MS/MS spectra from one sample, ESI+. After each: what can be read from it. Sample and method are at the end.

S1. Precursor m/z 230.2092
230.2092:100[C13H28NO2+ precursor] 202.2157:54[C12H28NO+ (loss of CO)] 212.2012:16[C13H26NO+ (loss of H2O)] 148.0835:8 131.0457:8 171.1741:7[C11H23O+ (loss of C2H5NO)] 203.2175:5 125.1287:5 132.8365:4
Annotation: Likely formula C13H27NO2 ([M+H]+, ion C13H28NO2+). tR 5.2 min.

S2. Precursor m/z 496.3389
496.3386:100[C24H51NO7P+ precursor] 184.0717:84[C5H15NO4P+] 104.1040:24 124.9985:12[C2H6O4P+] 478.3308:9 89.0571:7 133.0853:5 185.0708:5 86.0939:4[C5H12N+] 221.1346:3
Annotation: The ion is C24H51NO7P+. Likely class: Glycerophospholipids. tR 5.9 min.

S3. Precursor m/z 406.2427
149.1300:100[C11H17+] 329.1937:48[C17H29O6+ (loss of C2H7NO2)] 269.1745:20 107.0829:20[C8H11+] 150.1350:13 189.1621:11[C14H21+] 93.0698:9[C7H9+] 209.1519:7[C13H21O2+] 121.0978:7 327.2108:6[C18H31O5+ (loss of CH5NO3)]
Annotation: Likely formula C19H32O8 ([M+NH4]+, ion C19H36NO8+). Likely class: Carboxylic acids and derivatives. tR 5.3 min.

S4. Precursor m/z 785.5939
357.2773:100[C24H37O2+] 358.2810:26 375.2881:19[C24H39O3+] 785.5941:13[C48H81O8+ precursor] 339.2674:6[C24H35O+] 376.2910:5 215.1794:4
Annotation: The ion is C48H81O8+. Likely class: Steroids and steroid derivatives. tR 5.4 min.
Possible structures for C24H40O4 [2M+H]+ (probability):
- ChenoDeoxyCholic acid, CC(CCC(=O)O)C1CCC2C3C(O)CC4CC(O)CCC4(C)C3CCC12C: 30%
- Hyodeoxycholic acid, CC(CCC(=O)O)C1CCC2C3CC(O)C4CC(O)CCC4(C)C3CCC12C: 6%
- not listed: 64%

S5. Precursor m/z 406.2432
149.1306:100[C11H17+] 329.1958:58[C17H29O6+ (loss of C2H7NO2)] 327.2168:18[C18H31O5+ (loss of CH5NO3)] 269.1672:16 93.0678:16[C7H9+] 107.0845:15[C8H11+] 189.1617:12[C14H21+] 150.1343:9 267.1871:8 330.1974:8
Annotation: Likely formula C19H32O8 ([M+NH4]+, ion C19H36NO8+). Likely class: Carboxylic acids and derivatives. tR 5.3 min.

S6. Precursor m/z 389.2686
371.2574:100[C24H35O3+ (loss of H2O)] 325.2533:38[C23H33O+ (loss of CH2O2 + H2O)] 149.1312:34[C11H17+] 355.2617:25 372.2604:23 145.1001:14[C11H13+] 373.2696:14 389.2670:13[C24H37O4+ precursor] 199.1448:13[C15H19+] 147.1158:12[C11H15+]
Annotation: Likely formula C24H36O4 ([M+H]+, ion C24H37O4+). tR 5.2 min.
Possible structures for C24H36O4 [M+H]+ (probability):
- 3,12-Diketocholanic acid, CC(CCC(=O)O)C1CCC2C3CCC4CC(=O)CCC4(C)C3CC(=O)C12C: 31%
- not listed: 69%

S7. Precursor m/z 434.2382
297.1677:100[C16H25O5+] 177.1265:98[C12H17O+] 237.1465:51[C14H21O3+] 159.1164:49[C12H15+] 414.3297:44 298.1703:29 357.1920:23 119.0843:21[C9H11+] 178.1333:19 95.0462:18
Annotation: The ion is C20H36NO9+. Likely class: Carboxylic acids and derivatives. tR 4.6 min.

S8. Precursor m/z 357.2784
357.2772:100[C24H37O2+ precursor] 135.1138:14[C10H15+] 149.1284:10 243.2086:9[C18H27+] 339.2701:9 195.1342:8[C12H19O2+] 123.1120:8 355.2088:7 215.1762:7[C16H23+] 301.2155:7[C20H29O2+ (loss of C4H8)]
Annotation: The ion is C24H37O2+. tR 4.5 min.

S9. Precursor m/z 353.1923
353.1920:100[C17H30NaO6+ precursor] 293.1711:13 151.1458:6 351.2104:5 95.0840:4 109.0999:3[C8H13+] 294.1764:2 233.1496:2 271.1881:1 313.1862:1
Annotation: Likely formula C17H30O6 ([M+Na]+, ion C17H30NaO6+). tR 5.6 min.
Possible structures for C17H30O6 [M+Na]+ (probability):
- (3,7-diacetyloxy-2,8-dimethylnonan-5-yl) acetate, CC(=O)OC(CC(OC(C)=O)C(C)C)CC(OC(C)=O)C(C)C: 11%
- 2,2-bis(acetyloxymethyl)nonyl acetate, CCCCCCCC(COC(C)=O)(COC(C)=O)COC(C)=O: 11%
- not listed: 78%

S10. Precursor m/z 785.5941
357.2778:100[C24H37O2+] 358.2807:23 375.2889:15[C24H39O3+] 359.2835:4 195.1362:4 376.2921:3 149.1296:3 161.1312:3 275.1994:3
Annotation: The ion is C48H81O8+. Likely class: Steroids and steroid derivatives. tR 5.3 min.
Possible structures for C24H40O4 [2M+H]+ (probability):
- ChenoDeoxyCholic acid, CC(CCC(=O)O)C1CCC2C3C(O)CC4CC(O)CCC4(C)C3CCC12C: 30%
- Hyodeoxycholic acid, CC(CCC(=O)O)C1CCC2C3CC(O)C4CC(O)CCC4(C)C3CCC12C: 6%
- not listed: 64%

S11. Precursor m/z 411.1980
411.1985:100[C19H32NaO8+ precursor] 149.1304:20 351.1755:15[C17H28NaO6+ (loss of C2H4O2)] 409.2211:12 107.0827:4 121.0992:4 291.1588:4[C17H23O4+] 352.1824:3 349.1919:3[C18H30NaO5+ (loss of CH2O3)] 93.0688:2[C7H9+]
Annotation: Likely formula C19H32O8 ([M+Na]+, ion C19H32NaO8+). Likely class: Carboxylic acids and derivatives. tR 5.3 min.

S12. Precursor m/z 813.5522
407.2786:100[C24H39O5+] 353.2461:75 389.2681:45[C24H37O4+] 371.2577:31[C24H35O3+] 408.2820:26 354.2505:18 307.2399:17[C23H31+] 243.1371:14[C16H19O2+] 335.2360:14 390.2705:11
Annotation: The ion is C48H77O10+. Likely class: Steroids and steroid derivatives. tR 4.4 min.

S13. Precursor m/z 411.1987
411.1981:100[C19H32NaO8+ precursor] 149.1305:16 351.1749:13[C17H28NaO6+ (loss of C2H4O2)] 409.2198:10 107.0831:4 93.0676:3 291.1524:3[C15H24NaO4+] 352.1883:3 349.2050:2 167.1411:2[C11H19O+]
Annotation: Likely formula C19H32O8 ([M+Na]+, ion C19H32NaO8+). tR 5.3 min.

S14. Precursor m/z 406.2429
149.1317:100[C11H17+] 329.1954:53[C17H29O6+ (loss of C2H7NO2)] 150.1341:13 93.0687:11[C7H9+] 330.1985:11 107.0816:11 269.1734:10[C15H25O4+] 189.1608:6[C14H21+] 207.1728:4 79.0542:3
Annotation: Likely formula C19H32O8 ([M+NH4]+, ion C19H36NO8+). Likely class: Carboxylic acids and derivatives. tR 5.3 min.

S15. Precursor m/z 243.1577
123.1148:100[C9H15+] 81.0690:53[C6H9+] 124.1185:16 183.1378:7[C11H19O2+ (loss of C2H4O2)] 82.0733:7
Annotation: Likely formula C13H22O4 ([M+H]+, ion C13H23O4+). tR 5.1 min.

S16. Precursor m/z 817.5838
355.2619:100[C24H35O2+] 373.2723:58[C24H37O3+] 356.2650:25 817.5843:21[C48H81O10+ precursor] 374.2758:14 799.5748:6 391.2830:5[C24H39O4+] 337.2523:4 245.1510:4[C16H21O2+] 800.5759:4
Annotation: The ion is C48H81O10+. Likely class: Steroids and steroid derivatives. tR 4.7 min.
Possible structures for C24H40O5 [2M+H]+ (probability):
- cholic acid, CC(CCC(=O)O)C1CCC2C3C(O)CC4CC(O)CCC4(C)C3CC(O)C12C: 30%
- not listed: 70%

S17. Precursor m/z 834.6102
355.2618:100[C24H35O2+] 373.2720:54[C24H37O3+] 426.3203:39[C24H44NO5+] 431.2759:25[C26H39O5+] 356.2641:21 817.5833:20[C48H81O10+ (loss of NH3)] 374.2759:14 427.3247:12 818.5849:11 391.2845:6
Annotation: The ion is C48H84NO10+. Likely class: Steroids and steroid derivatives. tR 4.7 min.

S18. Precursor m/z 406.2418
149.1315:100[C11H17+] 329.1955:49[C17H29O6+ (loss of C2H7NO2)] 330.2014:11 107.0845:9[C8H11+] 269.1744:8 150.1358:7 93.0678:7[C7H9+] 209.1549:6 79.0517:5[C6H7+] 327.2135:5[C18H31O5+ (loss of CH5NO3)]
Annotation: Likely formula C19H32O8 ([M+NH4]+, ion C19H36NO8+). tR 5.3 min.

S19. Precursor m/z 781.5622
391.2835:100[C24H39O4+] 355.2617:59[C24H35O2+] 373.2714:58[C24H37O3+] 309.2556:46[C23H33+] 171.1362:34[C10H19O2+] 392.2867:29 310.2599:17 374.2762:15 778.5192:12 356.2667:11
Annotation: The ion is C48H77O8+. Likely class: Steroids and steroid derivatives. tR 5.1 min.

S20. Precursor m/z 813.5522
353.2460:100 389.2677:55[C24H37O4+] 407.2794:46[C24H39O5+] 371.2562:34[C24H35O3+] 335.2343:20[C24H31O+] 354.2502:20 813.5554:19 390.2713:18 408.2810:16 307.2414:11
Annotation: The ion is C48H77O10+. tR 4.4 min.

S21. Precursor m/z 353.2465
353.2455:100[C24H33O2+ precursor] 271.1673:34[C18H23O2+ (loss of C6H10)] 245.1523:33[C16H21O2+] 335.2380:23 235.1479:20[C18H19+] 185.1315:18[C14H17+] 143.0854:15[C11H11+] 227.1410:13[C16H19O+] 253.1570:13[C18H21O+] 145.1002:12[C11H13+]
Annotation: The ion is C24H33O2+. Likely class: Steroids and steroid derivatives. May be an in-source fragment. tR 4.4 min.

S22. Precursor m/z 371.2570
371.2561:100[C24H35O3+ precursor] 353.2460:84[C24H33O2+ (loss of H2O)] 335.2383:34 354.2460:20 369.1876:14 243.1361:14[C16H19O2+] 211.1462:12[C16H19+] 336.2379:11 193.1186:9[C12H17O2+] 225.1608:8[C17H21+]
Annotation: The ion is C24H35O3+. May be an in-source fragment. tR 4.4 min.

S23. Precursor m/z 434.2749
357.2269:100[C19H33O6+ (loss of C2H7NO2)] 177.1613:66[C13H21+] 297.2044:50[C17H29O4+] 95.0838:21[C7H11+] 121.0973:20 135.1135:18 237.1839:16[C15H25O2+] 358.2280:13 107.0841:12[C8H11+] 295.2258:11[C18H31O3+]
Annotation: Likely formula C21H36O8 ([M+NH4]+, ion C21H40NO8+). Likely class: Carboxylic acids and derivatives. tR 5.7 min.
Possible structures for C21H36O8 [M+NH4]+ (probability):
- [7-acetyloxy-4,4-bis(3-acetyloxypropyl)heptyl] acetate, CC(=O)OCCCC(CCCOC(C)=O)(CCCOC(C)=O)CCCOC(C)=O: 7%
- [(2S,3S,4R)-2,3,4-triacetyloxytridecyl] acetate, CCCCCCCCCC(OC(C)=O)C(OC(C)=O)C(COC(C)=O)OC(C)=O: 5%
- not listed: 88%

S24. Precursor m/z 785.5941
357.2773:100[C24H37O2+] 358.2807:24 375.2885:15[C24H39O3+] 339.2666:5[C24H35O+] 783.3382:5 161.1317:4[C12H17+] 247.1701:4 175.1445:4 785.5944:4 195.1355:4
Annotation: The ion is C48H81O8+. Likely class: Steroids and steroid derivatives. tR 5.4 min.
Possible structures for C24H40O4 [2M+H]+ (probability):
- ChenoDeoxyCholic acid, CC(CCC(=O)O)C1CCC2C3C(O)CC4CC(O)CCC4(C)C3CCC12C: 30%
- Hyodeoxycholic acid, CC(CCC(=O)O)C1CCC2C3CC(O)C4CC(O)CCC4(C)C3CCC12C: 6%
- not listed: 64%

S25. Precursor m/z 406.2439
149.1309:100[C11H17+] 329.1953:61[C17H29O6+ (loss of C2H7NO2)] 107.0854:20[C8H11+] 150.1319:17 269.1723:16[C15H25O4+] 93.0683:15[C7H9+] 330.1950:10 79.0524:9[C6H7+] 133.0998:8[C10H13+] 121.1001:7[C9H13+]
Annotation: Likely formula C19H32O8 ([M+NH4]+, ion C19H36NO8+). tR 5.3 min.

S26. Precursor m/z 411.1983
411.1973:100[C19H32NaO8+ precursor] 149.1307:20[C11H17+] 351.1776:14 409.2210:6 291.1550:5 107.0832:4 93.0692:3[C7H9+] 352.1760:3 231.1355:2[C13H20NaO2+] 121.1001:2[C9H13+]
Annotation: Likely formula C19H32O8 ([M+Na]+, ion C19H32NaO8+). Likely class: Carboxylic acids and derivatives. tR 5.3 min.

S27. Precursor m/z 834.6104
355.2625:100[C24H35O2+] 373.2719:57[C24H37O3+] 426.3195:35[C24H44NO5+] 356.2659:25 431.2751:23[C26H39O5+] 429.2603:19 374.2759:17 424.3056:16[C24H42NO5+] 371.2579:16 817.5848:15
Annotation: The ion is C48H84NO10+. Likely class: Steroids and steroid derivatives. tR 4.7 min.

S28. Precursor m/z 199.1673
199.1670:100[C12H23O2+ precursor] 85.1010:8[C6H13+] 81.0707:4[C6H9+] 88.0776:3
Annotation: Likely formula C12H22O2 ([M+H]+, ion C12H23O2+). tR 5.6 min.

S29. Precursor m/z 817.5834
355.2619:100[C24H35O2+] 373.2722:63[C24H37O3+] 817.5840:28[C48H81O10+ precursor] 356.2650:24 374.2759:17 799.5719:7[C48H79O9+ (loss of H2O)] 391.2826:6[C24H39O4+] 337.2516:5 800.5776:5 213.1624:4
Annotation: The ion is C48H81O10+. tR 4.7 min.
Possible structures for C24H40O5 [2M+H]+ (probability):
- cholic acid, CC(CCC(=O)O)C1CCC2C3C(O)CC4CC(O)CCC4(C)C3CC(O)C12C: 30%
- not listed: 70%

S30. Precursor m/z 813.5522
407.2787:100[C24H39O5+] 353.2467:76 389.2682:48[C24H37O4+] 371.2567:33[C24H35O3+] 408.2817:27 354.2496:22 335.2354:14[C24H31O+] 307.2400:13[C23H31+] 243.1366:13[C16H19O2+] 390.2683:10
Annotation: The ion is C48H77O10+. Likely class: Steroids and steroid derivatives. tR 4.4 min.

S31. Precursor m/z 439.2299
199.1682:100[C12H23O2+] 439.2302:70[C21H36NaO8+ precursor] 437.2513:26 379.2068:13 200.1714:13 319.1895:6[C19H27O4+] 317.2056:5 423.3295:4 133.0862:3
Annotation: Likely formula C21H36O8 ([M+Na]+, ion C21H36NaO8+). Likely class: Carboxylic acids and derivatives. tR 5.7 min.
Possible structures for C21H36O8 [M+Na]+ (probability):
- [(2S,3S,4R)-2,3,4-triacetyloxytridecyl] acetate, CCCCCCCCCC(OC(C)=O)C(OC(C)=O)C(COC(C)=O)OC(C)=O: 16%
- [7-acetyloxy-4,4-bis(3-acetyloxypropyl)heptyl] acetate, CC(=O)OCCCC(CCCOC(C)=O)(CCCOC(C)=O)CCCOC(C)=O: 9%
- not listed: 75%

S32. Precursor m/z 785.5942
357.2780:100[C24H37O2+] 358.2816:27 375.2892:11[C24H39O3+] 359.2830:4 376.2925:4 195.1366:4 161.1302:4 275.2002:4 201.1623:3 339.2657:3
Annotation: The ion is C48H81O8+. Likely class: Steroids and steroid derivatives. tR 5.3 min.
Possible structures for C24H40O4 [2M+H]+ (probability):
- ChenoDeoxyCholic acid, CC(CCC(=O)O)C1CCC2C3C(O)CC4CC(O)CCC4(C)C3CCC12C: 30%
- Hyodeoxycholic acid, CC(CCC(=O)O)C1CCC2C3CC(O)C4CC(O)CCC4(C)C3CCC12C: 6%
- not listed: 64%

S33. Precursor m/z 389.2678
371.2574:100[C24H35O3+ (loss of H2O)] 373.2719:50 355.2631:49 309.2563:42[C23H33+ (loss of CH4O4)] 325.2515:36[C23H33O+ (loss of CH2O2 + H2O)] 372.2629:23 353.2455:22[C24H33O2+ (loss of 2 H2O)] 145.1004:20[C11H13+] 337.2508:17 199.1458:16[C15H19+]
Annotation: The ion is C24H37O4+. Likely class: Steroids and steroid derivatives. tR 5.2 min.
Possible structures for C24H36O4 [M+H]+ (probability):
- 3,12-Diketocholanic acid, CC(CCC(=O)O)C1CCC2C3CCC4CC(=O)CCC4(C)C3CC(=O)C12C: 20%
- not listed: 80%

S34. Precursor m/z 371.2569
353.2452:100[C24H33O2+ (loss of H2O)] 371.2542:98[C24H35O3+ precursor] 335.2368:38[C24H31O+ (loss of 2 H2O)] 354.2478:31 369.1937:24 171.1160:18[C13H15+] 135.1174:18[C10H15+] 317.2270:17[C24H29+ (loss of 3 H2O)] 369.2442:15 133.0979:14
Annotation: The ion is C24H35O3+. Likely class: Steroids and steroid derivatives. May be an in-source fragment. tR 4.4 min.

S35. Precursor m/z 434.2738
357.2249:100[C19H33O6+ (loss of C2H7NO2)] 177.1626:84[C13H21+] 297.2050:51[C17H29O4+] 121.0998:38[C9H13+] 237.1818:24[C15H25O2+] 95.0830:16[C7H11+] 135.1151:15[C10H15+] 377.2274:14 358.2262:13 298.2137:13[C20H28NO+]
Annotation: Likely formula C21H36O8 ([M+NH4]+, ion C21H40NO8+). tR 5.8 min.
Possible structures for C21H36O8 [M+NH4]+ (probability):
- [7-acetyloxy-4,4-bis(3-acetyloxypropyl)heptyl] acetate, CC(=O)OCCCC(CCCOC(C)=O)(CCCOC(C)=O)CCCOC(C)=O: 7%
- [(2S,3S,4R)-2,3,4-triacetyloxytridecyl] acetate, CCCCCCCCCC(OC(C)=O)C(OC(C)=O)C(COC(C)=O)OC(C)=O: 5%
- not listed: 88%

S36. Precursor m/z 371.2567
371.2581:100[C24H35O3+ precursor] 353.2435:100[C24H33O2+ (loss of H2O)] 355.2639:54 335.2404:31 157.0996:25[C12H13+] 227.1418:21[C16H19O+] 159.1164:19[C12H15+] 119.0819:17 133.0996:16[C10H13+] 211.1493:16
Annotation: The ion is C24H35O3+. May be an in-source fragment. tR 4.4 min.

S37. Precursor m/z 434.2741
177.1631:100[C13H21+] 297.2030:96[C17H29O4+] 357.2238:82[C19H33O6+ (loss of C2H7NO2)] 237.1833:41[C15H25O2+] 358.2300:26 121.0990:25[C9H13+] 135.1166:18[C10H15+] 355.2460:17[C20H35O5+ (loss of CH5NO3)] 178.1672:16 107.0848:15[C8H11+]
Annotation: Likely formula C21H36O8 ([M+NH4]+, ion C21H40NO8+). Likely class: Carboxylic acids and derivatives. tR 5.8 min.
Possible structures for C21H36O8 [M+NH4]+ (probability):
- [7-acetyloxy-4,4-bis(3-acetyloxypropyl)heptyl] acetate, CC(=O)OCCCC(CCCOC(C)=O)(CCCOC(C)=O)CCCOC(C)=O: 7%
- [(2S,3S,4R)-2,3,4-triacetyloxytridecyl] acetate, CCCCCCCCCC(OC(C)=O)C(OC(C)=O)C(COC(C)=O)OC(C)=O: 5%
- not listed: 88%

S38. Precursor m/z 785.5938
357.2775:100[C24H37O2+] 358.2798:25 375.2880:17[C24H39O3+] 376.2911:5 195.1362:5[C12H19O2+] 161.1316:4 339.2679:4 359.2833:4 215.1785:4 275.1992:4
Annotation: The ion is C48H81O8+. Likely class: Steroids and steroid derivatives. tR 5.4 min.
Possible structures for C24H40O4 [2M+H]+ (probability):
- ChenoDeoxyCholic acid, CC(CCC(=O)O)C1CCC2C3C(O)CC4CC(O)CCC4(C)C3CCC12C: 30%
- Hyodeoxycholic acid, CC(CCC(=O)O)C1CCC2C3CC(O)C4CC(O)CCC4(C)C3CCC12C: 6%
- not listed: 64%

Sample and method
Organism or sample type: Homo sapiens
Acquired on: maXis impact HD
This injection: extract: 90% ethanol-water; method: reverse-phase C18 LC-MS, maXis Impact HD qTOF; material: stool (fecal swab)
Data set: American Gut Phase 1 - Metabolomics
Accession: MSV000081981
